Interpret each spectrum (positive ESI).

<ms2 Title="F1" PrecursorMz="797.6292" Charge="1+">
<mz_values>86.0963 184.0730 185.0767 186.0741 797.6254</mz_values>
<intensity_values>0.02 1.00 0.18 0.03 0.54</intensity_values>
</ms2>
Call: Unknown.

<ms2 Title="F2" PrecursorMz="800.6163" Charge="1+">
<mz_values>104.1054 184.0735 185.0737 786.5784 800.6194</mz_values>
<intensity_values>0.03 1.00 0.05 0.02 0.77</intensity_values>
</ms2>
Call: The ion is C45H87NO8P+. Likely class: Glycerophospholipids.
Fragment ions: m/z 800.6194 C45H87NO8P+ precursor; m/z 184.0735 C5H15NO4P+

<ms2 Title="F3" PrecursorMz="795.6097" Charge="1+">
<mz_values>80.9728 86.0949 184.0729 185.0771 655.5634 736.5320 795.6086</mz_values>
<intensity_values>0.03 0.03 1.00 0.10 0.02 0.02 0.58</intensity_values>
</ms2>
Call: No confident match or formula.

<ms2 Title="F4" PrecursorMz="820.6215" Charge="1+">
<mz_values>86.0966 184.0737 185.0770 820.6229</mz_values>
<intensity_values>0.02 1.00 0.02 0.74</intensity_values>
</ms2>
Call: ether phosphatidylcholine; PC O-40:6; C48H86NO7P; [M+H]+.
Fragment ions: m/z 820.6229 C48H87NO7P+ precursor; m/z 184.0737 C5H15NO4P+

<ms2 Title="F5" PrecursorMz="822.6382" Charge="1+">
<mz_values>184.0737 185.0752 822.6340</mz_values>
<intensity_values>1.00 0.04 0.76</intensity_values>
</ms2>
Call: [M+H]+ of PC O-40:5, C48H88NO7P.
Fragment ions: m/z 822.6340 C48H89NO7P+ precursor; m/z 184.0737 C5H15NO4P+

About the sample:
Organism: Homo sapiens
Instrument: 6545 Q-TOF LC/MS
Dose: 50 uL injection
Dataset: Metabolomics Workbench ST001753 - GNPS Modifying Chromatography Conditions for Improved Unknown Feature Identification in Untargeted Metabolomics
Tags: GNPS
Accession: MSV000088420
